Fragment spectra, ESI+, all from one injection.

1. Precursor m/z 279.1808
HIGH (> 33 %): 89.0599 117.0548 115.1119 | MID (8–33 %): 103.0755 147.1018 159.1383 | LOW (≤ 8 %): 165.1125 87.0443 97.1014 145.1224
Ion C13H27O6+, likely [M+H]+ of C13H26O6; structure open. It comes off at 426 s.
Annotated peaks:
  87.0443 C4H7O2+
  89.0599 C4H9O2+
  97.1014 C7H13+
  103.0755 C5H11O2+
  115.1119 C7H15O+
  117.0548 C5H9O3+
  147.1018 C7H15O3+
  159.1383 C9H19O2+
  165.1125 C7H17O4+

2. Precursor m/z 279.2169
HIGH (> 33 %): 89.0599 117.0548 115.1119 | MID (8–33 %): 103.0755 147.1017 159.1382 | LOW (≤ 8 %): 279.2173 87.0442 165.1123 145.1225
Composition C14H31O5+; not identified further. It comes off at 427 s.
Annotated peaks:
  87.0442 C4H7O2+
  89.0599 C4H9O2+
  103.0755 C5H11O2+
  115.1119 C7H15O+
  117.0548 C5H9O3+
  145.1225 C8H17O2+
  147.1017 C7H15O3+
  159.1382 C9H19O2+
  165.1123 C7H17O4+
  279.2173 C14H31O5+ (precursor)

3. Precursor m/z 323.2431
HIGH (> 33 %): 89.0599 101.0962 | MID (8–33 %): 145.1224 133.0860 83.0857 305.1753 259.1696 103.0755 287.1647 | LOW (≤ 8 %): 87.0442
Ion C16H35O6+, likely [M+H]+ of C16H34O6; structure open. Class: Organooxygen compounds. It comes off at 427 s.
Annotated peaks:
  83.0857 C6H11+
  87.0442 C4H7O2+
  89.0599 C4H9O2+
  101.0962 C6H13O+
  103.0755 C5H11O2+
  145.1224 C8H17O2+

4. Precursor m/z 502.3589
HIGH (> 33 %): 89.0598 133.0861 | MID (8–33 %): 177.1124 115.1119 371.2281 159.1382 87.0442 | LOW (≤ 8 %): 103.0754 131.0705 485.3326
Ion C23H52NO10+, likely [M+NH4]+ of C23H48O10; structure open. Class: Organooxygen compounds. It comes off at 429 s.
Possible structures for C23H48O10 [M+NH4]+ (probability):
  CCCCCOCCOCCOCCOCCOCCOCCOCCOCCOCCO (34%)
  CC(C)CCOCCOCCOCCOCCOCCOCCOCCOCCOCCO (15%)
  CCC(C)COCCOCCOCCOCCOCCOCCOCCOCCOCCO (11%)
  none of these (40%)
Annotated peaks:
  87.0442 C4H7O2+
  89.0598 C4H9O2+
  103.0754 C5H11O2+
  115.1119 C7H15O+
  131.0705 C6H11O3+
  159.1382 C9H19O2+
  177.1124 C8H17O4+
  371.2281 C16H35O9+
  485.3326 C23H49O10+ (loss of NH3)

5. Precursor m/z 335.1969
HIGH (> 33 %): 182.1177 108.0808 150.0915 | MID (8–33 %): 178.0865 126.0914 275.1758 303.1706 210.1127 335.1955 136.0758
Composition C18H27N2O4+; not identified further. It comes off at 430 s.
Annotated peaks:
  108.0808 C7H10N+
  126.0914 C7H12NO+
  136.0758 C8H10NO+
  150.0915 C9H12NO+
  178.0865 C10H12NO2+
  182.1177 C10H16NO2+
  210.1127 C11H16NO3+
  275.1758 C16H23N2O2+ (loss of C2H4O2)
  303.1706 C17H23N2O3+ (loss of CH4O)
  335.1955 C18H27N2O4+ (precursor)

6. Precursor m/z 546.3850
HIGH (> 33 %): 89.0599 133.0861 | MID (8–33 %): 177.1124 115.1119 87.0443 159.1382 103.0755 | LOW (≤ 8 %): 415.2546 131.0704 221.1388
Ion C25H56NO11+, likely [M+NH4]+ of C25H52O11; structure open. Class: Organooxygen compounds. It comes off at 434 s.
Possible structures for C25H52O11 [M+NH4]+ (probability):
  CC(CO)OCC(C)OCC(C)OCC(C)OCC(C)OCCOCCOCCOCCOCCO (in silico) (11%)
  CC(O)COC(C)COC(C)COC(C)COC(C)COCCOCCOCCOCCOCCO (in silico) (5%)
  none of these (84%)
Annotated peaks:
  87.0443 C4H7O2+
  89.0599 C4H9O2+
  103.0755 C5H11O2+
  115.1119 C7H15O+
  131.0704 C6H11O3+
  159.1382 C9H19O2+
  177.1124 C8H17O4+
  221.1388 C10H21O5+
  415.2546 C18H39O10+

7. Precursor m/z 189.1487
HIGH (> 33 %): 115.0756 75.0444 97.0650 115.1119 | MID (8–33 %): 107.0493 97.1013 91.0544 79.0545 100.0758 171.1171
Ion C10H21O3+, likely [M+H]+ of C10H20O3; structure open. It comes off at 436 s.
Annotated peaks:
  75.0444 C3H7O2+
  79.0545 C6H7+
  91.0544 C7H7+ (loss of C3H14O3)
  97.0650 C6H9O+ (loss of C4H12O2)
  97.1013 C7H13+ (loss of C3H8O3)
  115.0756 C6H11O2+ (loss of C4H10O)
  115.1119 C7H15O+ (loss of C3H6O2)

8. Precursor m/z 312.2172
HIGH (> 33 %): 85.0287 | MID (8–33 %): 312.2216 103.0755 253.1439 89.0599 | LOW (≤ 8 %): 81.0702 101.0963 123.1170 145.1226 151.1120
Level 3: CAR 10:2 | C17H29NO4 | [M+H]+. It comes off at 437 s.
Annotated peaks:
  81.0702 C6H9+
  85.0287 C4H5O2+
  101.0963 C6H13O+
  103.0755 C5H11O2+
  123.1170 C9H15+
  145.1226 C8H17O2+
  151.1120 C10H15O+
  253.1439 C14H21O4+ (loss of C3H9N)

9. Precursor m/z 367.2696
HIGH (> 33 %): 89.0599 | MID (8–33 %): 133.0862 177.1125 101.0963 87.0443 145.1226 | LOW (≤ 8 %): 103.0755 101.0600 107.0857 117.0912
Ion C18H39O7+, likely [M+H]+ of C18H38O7; structure open. It comes off at 437 s.
Annotated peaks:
  87.0443 C4H7O2+
  89.0599 C4H9O2+
  101.0600 C5H9O2+
  101.0963 C6H13O+
  103.0755 C5H11O2+
  107.0857 C8H11+
  117.0912 C6H13O2+
  145.1226 C8H17O2+
  177.1125 C8H17O4+

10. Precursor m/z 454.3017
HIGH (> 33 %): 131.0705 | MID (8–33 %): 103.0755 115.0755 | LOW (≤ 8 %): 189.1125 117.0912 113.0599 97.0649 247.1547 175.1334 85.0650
Tentative composition C21H44NO9+. It comes off at 438 s.
Annotated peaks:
  103.0755 C5H11O2+
  115.0755 C6H11O2+
  117.0912 C6H13O2+
  131.0705 C6H11O3+
  189.1125 C9H17O4+

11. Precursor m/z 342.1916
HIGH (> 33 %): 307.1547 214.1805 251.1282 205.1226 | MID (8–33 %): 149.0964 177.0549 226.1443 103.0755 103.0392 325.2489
Composition C17H28NO6+; not identified further. It comes off at 440 s.
Annotated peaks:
  103.0392 C4H7O3+
  103.0755 C5H11O2+
  149.0964 C10H13O+
  177.0549 C10H9O3+
  205.1226 C13H17O2+
  214.1805 C12H24NO2+
  226.1443 C12H20NO3+
  251.1282 C14H19O4+ (loss of C3H9NO2)
  307.1547 C17H23O5+ (loss of H2O + NH3)

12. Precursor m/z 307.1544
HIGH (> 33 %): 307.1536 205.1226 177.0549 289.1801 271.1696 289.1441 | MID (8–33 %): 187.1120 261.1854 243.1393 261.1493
Composition C17H23O5+; not identified further. May be an in-source fragment of scan 11. It comes off at 440 s.
Annotated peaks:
  177.0549 C10H9O3+
  187.1120 C13H15O+
  205.1226 C13H17O2+
  243.1393 C16H19O2+ (loss of CH2O2 + H2O)
  261.1493 C16H21O3+ (loss of CH2O2)
  289.1441 C17H21O4+ (loss of H2O)
  307.1536 C17H23O5+ (precursor)

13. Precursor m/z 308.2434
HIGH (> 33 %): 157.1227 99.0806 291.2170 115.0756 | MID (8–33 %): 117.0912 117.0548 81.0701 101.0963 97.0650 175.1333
Ion C15H34NO5+, likely [M+NH4]+ of C15H30O5; structure open. It comes off at 441 s.
Annotated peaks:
  81.0701 C6H9+
  97.0650 C6H9O+
  99.0806 C6H11O+
  101.0963 C6H13O+
  115.0756 C6H11O2+
  117.0548 C5H9O3+
  117.0912 C6H13O2+
  157.1227 C9H17O2+
  175.1333 C9H19O3+
  291.2170 C15H31O5+ (loss of NH3)

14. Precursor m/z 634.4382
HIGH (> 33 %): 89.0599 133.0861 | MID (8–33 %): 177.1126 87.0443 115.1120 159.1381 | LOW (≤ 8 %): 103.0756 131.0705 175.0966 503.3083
Ion C29H64NO13+, likely [M+NH4]+ of C29H60O13; structure open. Class: Organooxygen compounds. It comes off at 445 s.
Possible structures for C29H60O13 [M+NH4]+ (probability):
  CCC(C)COCCOCCOCCOCCOCCOCCOCCOCCOCCOCCOCCOCCO (24%)
  CCCCCOCCOCCOCCOCCOCCOCCOCCOCCOCCOCCOCCOCCO (22%)
  CC(C)CCOCCOCCOCCOCCOCCOCCOCCOCCOCCOCCOCCOCCO (in silico) (3%)
  none of these (51%)
Annotated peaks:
  87.0443 C4H7O2+
  89.0599 C4H9O2+
  103.0756 C5H11O2+
  115.1120 C7H15O+
  131.0705 C6H11O3+
  159.1381 C9H19O2+
  175.0966 C8H15O4+
  177.1126 C8H17O4+
  503.3083 C22H47O12+

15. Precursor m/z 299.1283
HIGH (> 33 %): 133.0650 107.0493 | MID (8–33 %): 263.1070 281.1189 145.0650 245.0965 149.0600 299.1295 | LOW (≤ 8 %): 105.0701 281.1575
[M+H]+ of C18H18O4. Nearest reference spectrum Enterolactone, O=C1OCC(Cc2cccc(O)c2)C1Cc1cccc(O)c1; the fit is partial, so an isomer is as likely. Class: Lignans, neolignans and related compounds / Furanoid lignans. It comes off at 446 s.
Annotated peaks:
  105.0701 C8H9+
  107.0493 C7H7O+
  133.0650 C9H9O+
  145.0650 C10H9O+
  149.0600 C9H9O2+
  245.0965 C18H13O+ (loss of 3 H2O)
  263.1070 C18H15O2+ (loss of 2 H2O)
  299.1295 C18H19O4+ (precursor)

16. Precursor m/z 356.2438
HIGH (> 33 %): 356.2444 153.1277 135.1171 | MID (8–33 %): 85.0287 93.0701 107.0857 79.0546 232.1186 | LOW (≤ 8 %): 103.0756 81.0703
Lipid: CAR 12:2;O (C19H33NO5, [M+H]+). It comes off at 446 s.
Annotated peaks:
  79.0546 C6H7+
  81.0703 C6H9+
  85.0287 C4H5O2+
  93.0701 C7H9+
  103.0756 C5H11O2+
  107.0857 C8H11+
  135.1171 C10H15+
  153.1277 C10H17O+
  232.1186 C10H18NO5+
  356.2444 C19H34NO5+ (precursor)

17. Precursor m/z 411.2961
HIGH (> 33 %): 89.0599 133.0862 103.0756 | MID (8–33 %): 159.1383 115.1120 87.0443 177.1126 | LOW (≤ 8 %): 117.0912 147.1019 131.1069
Ion C20H43O8+, likely [M+H]+ of C20H42O8; structure open. Class: Organooxygen compounds. It comes off at 448 s.
Annotated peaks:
  87.0443 C4H7O2+
  89.0599 C4H9O2+
  103.0756 C5H11O2+
  115.1120 C7H15O+
  117.0912 C6H13O2+
  147.1019 C7H15O3+
  159.1383 C9H19O2+
  177.1126 C8H17O4+

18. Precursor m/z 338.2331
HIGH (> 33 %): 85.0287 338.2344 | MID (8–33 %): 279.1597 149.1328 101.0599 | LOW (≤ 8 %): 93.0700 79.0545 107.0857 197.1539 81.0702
acylcarnitine; CAR 12:3; C19H31NO4; [M+H]+. It comes off at 449 s.
Annotated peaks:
  79.0545 C6H7+
  81.0702 C6H9+
  85.0287 C4H5O2+
  93.0700 C7H9+
  101.0599 C5H9O2+
  107.0857 C8H11+
  149.1328 C11H17+
  197.1539 C12H21O2+
  279.1597 C16H23O4+ (loss of C3H9N)
  338.2344 C19H32NO4+ (precursor)

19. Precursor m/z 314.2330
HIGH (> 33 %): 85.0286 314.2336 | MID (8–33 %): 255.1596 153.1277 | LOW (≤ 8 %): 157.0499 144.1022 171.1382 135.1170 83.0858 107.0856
Level 3: CAR 10:1 | C17H31NO4 | [M+H]+. It comes off at 451 s.
Annotated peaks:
  85.0286 C4H5O2+
  153.1277 C10H17O+
  157.0499 C7H9O4+
  255.1596 C14H23O4+ (loss of C3H9N)
  314.2336 C17H32NO4+ (precursor)

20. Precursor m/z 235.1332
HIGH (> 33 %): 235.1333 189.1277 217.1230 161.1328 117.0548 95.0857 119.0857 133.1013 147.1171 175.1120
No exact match. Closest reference: parthenolide, C=C1C(=O)OC2C1CCC(C)=CCCC1(C)OC21 ([M+H]+ 249.1485), shifted by -14.0157 (-CH2). Formula C14H18O3, [M+H]+. The formula is firmer than the structure. It comes off at 451 s.
Annotated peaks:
  95.0857 C7H11+
  119.0857 C9H11+
  147.1171 C11H15+ (loss of C3H4O3)
  161.1328 C12H17+ (loss of C2H2O3)
  175.1120 C12H15O+ (loss of C2H4O2)
  189.1277 C13H17O+ (loss of CH2O2)
  217.1230 C14H17O2+ (loss of H2O)
  235.1333 C14H19O3+ (precursor)

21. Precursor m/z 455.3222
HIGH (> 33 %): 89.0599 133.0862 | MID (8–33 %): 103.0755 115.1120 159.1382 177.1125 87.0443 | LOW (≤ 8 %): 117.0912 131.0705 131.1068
Composition C22H47O9+; not identified further. Class: Organooxygen compounds. It comes off at 453 s.
Annotated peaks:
  87.0443 C4H7O2+
  89.0599 C4H9O2+
  103.0755 C5H11O2+
  115.1120 C7H15O+
  117.0912 C6H13O2+
  131.0705 C6H11O3+
  159.1382 C9H19O2+
  177.1125 C8H17O4+

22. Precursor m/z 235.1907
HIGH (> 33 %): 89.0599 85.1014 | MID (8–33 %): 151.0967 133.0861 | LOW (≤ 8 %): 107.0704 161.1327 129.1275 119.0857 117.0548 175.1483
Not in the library, but it fragments like Tetraethyleneglycol monobutyl ether (CCCCOCCOCCOCCOCCO) offset by -15.9949 = -O. So [M+H]+ of C12H26O4. Likely change: one oxygen fewer (a deoxy form). The link is tentative. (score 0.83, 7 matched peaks). It comes off at 455 s.
Annotated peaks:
  85.1014 C6H13+
  89.0599 C4H9O2+
  107.0704 C4H11O3+
  129.1275 C8H17O+
  151.0967 C6H15O4+ (loss of C6H12)

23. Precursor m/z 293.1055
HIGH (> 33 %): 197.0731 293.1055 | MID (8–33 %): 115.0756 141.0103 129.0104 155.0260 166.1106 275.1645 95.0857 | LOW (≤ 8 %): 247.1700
[M+H]+ of C15H17ClN2O2: Climbazole, CC(C)(C)C(=O)C(Oc1ccc(Cl)cc1)n1ccnc1, or an isomer much like it. It comes off at 455 s.
Possible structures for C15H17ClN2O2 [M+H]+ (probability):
  Climbazole, CC(C)(C)C(=O)C(Oc1ccc(Cl)cc1)n1ccnc1 (50%)
  none of these (50%)
Annotated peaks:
  95.0857 C7H11+
  115.0756 C6H11O2+
  129.0104 C6H6ClO+
  141.0103 C7H6ClO+
  155.0260 C8H8ClO+
  197.0731 C11H14ClO+ (loss of C4H4N2O)
  293.1055 C15H18ClN2O2+ (precursor)

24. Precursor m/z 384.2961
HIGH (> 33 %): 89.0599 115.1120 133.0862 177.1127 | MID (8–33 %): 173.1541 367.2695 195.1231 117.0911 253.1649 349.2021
Ion C18H42NO7+, likely [M+NH4]+ of C18H38O7; structure open. Class: Organooxygen compounds. It comes off at 456 s.
Annotated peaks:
  89.0599 C4H9O2+
  115.1120 C7H15O+
  117.0911 C6H13O2+
  173.1541 C10H21O2+
  177.1127 C8H17O4+
  195.1231 C8H19O5+
  253.1649 C11H25O6+
  367.2695 C18H39O7+ (loss of NH3)

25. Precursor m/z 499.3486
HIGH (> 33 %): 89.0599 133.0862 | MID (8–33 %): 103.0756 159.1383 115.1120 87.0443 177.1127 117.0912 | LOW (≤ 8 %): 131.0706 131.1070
Composition C24H51O10+; not identified further. Class: Organooxygen compounds. It comes off at 457 s.
Annotated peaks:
  87.0443 C4H7O2+
  89.0599 C4H9O2+
  103.0756 C5H11O2+
  115.1120 C7H15O+
  117.0912 C6H13O2+
  131.0706 C6H11O3+
  159.1383 C9H19O2+
  177.1127 C8H17O4+

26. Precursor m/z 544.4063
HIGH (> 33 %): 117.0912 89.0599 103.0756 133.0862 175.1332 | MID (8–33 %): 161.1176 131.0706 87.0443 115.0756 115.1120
Ion C26H58NO10+, likely [M+NH4]+ of C26H54O10; structure open. It comes off at 458 s.
Annotated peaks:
  87.0443 C4H7O2+
  89.0599 C4H9O2+
  103.0756 C5H11O2+
  115.0756 C6H11O2+
  115.1120 C7H15O+
  117.0912 C6H13O2+
  131.0706 C6H11O3+
  161.1176 C8H17O3+
  175.1332 C9H19O3+

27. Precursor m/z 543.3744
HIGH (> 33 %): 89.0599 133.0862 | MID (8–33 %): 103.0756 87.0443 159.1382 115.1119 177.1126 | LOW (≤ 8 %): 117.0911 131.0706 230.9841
Composition C26H55O11+; not identified further. It comes off at 461 s.
Annotated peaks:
  87.0443 C4H7O2+
  89.0599 C4H9O2+
  103.0756 C5H11O2+
  115.1119 C7H15O+
  117.0911 C6H13O2+
  131.0706 C6H11O3+
  159.1382 C9H19O2+
  177.1126 C8H17O4+

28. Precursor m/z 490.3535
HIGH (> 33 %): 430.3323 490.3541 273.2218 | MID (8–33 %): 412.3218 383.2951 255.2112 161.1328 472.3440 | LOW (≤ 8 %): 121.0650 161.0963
Composition C29H48NO5+; not identified further. Class: Steroids and steroid derivatives. It comes off at 461 s.
Annotated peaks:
  121.0650 C8H9O+
  161.0963 C11H13O+
  161.1328 C12H17+
  255.2112 C19H27+
  273.2218 C19H29O+
  383.2951 C26H39O2+
  412.3218 C27H42NO2+ (loss of C2H6O3)
  430.3323 C27H44NO3+ (loss of C2H4O2)
  472.3440 C29H46NO4+ (loss of H2O)
  490.3541 C29H48NO5+ (precursor)

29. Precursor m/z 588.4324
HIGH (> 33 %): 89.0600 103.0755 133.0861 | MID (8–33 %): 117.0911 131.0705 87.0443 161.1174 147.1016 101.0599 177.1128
Ion C28H62NO11+, likely [M+NH4]+ of C28H58O11; structure open. It comes off at 462 s.
Possible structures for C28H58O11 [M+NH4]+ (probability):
  OCCCCCCCCCCOCCOCCOCCOCCOCCOCCOCCOCCOCCO (in silico) (9%)
  CCCCCCCCOCCOCCOCCOCCOCCOCCOCCOCCOCCOCCO (7%)
  CCCCCCCOCCOCCOCCOCCOCCOCCOCCOCCOCCOCCOC (4%)
  none of these (80%)
Annotated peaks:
  87.0443 C4H7O2+
  89.0600 C4H9O2+
  101.0599 C5H9O2+
  103.0755 C5H11O2+
  117.0911 C6H13O2+
  131.0705 C6H11O3+
  147.1016 C7H15O3+
  161.1174 C8H17O3+
  177.1128 C8H17O4+

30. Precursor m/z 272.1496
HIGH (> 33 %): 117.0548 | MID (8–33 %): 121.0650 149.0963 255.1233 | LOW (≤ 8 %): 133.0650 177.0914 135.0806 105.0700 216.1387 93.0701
Ion C13H22NO5+, likely [M+NH4]+ of C13H18O5; structure open. It comes off at 463 s.
Annotated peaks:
  105.0700 C8H9+
  117.0548 C5H9O3+
  121.0650 C8H9O+
  133.0650 C9H9O+
  135.0806 C9H11O+
  149.0963 C10H13O+
  177.0914 C11H13O2+ (loss of C2H9NO3)
  255.1233 C13H19O5+ (loss of NH3)

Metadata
Source given for the study: environmental samples
Acquired on: Q Exactive
Material: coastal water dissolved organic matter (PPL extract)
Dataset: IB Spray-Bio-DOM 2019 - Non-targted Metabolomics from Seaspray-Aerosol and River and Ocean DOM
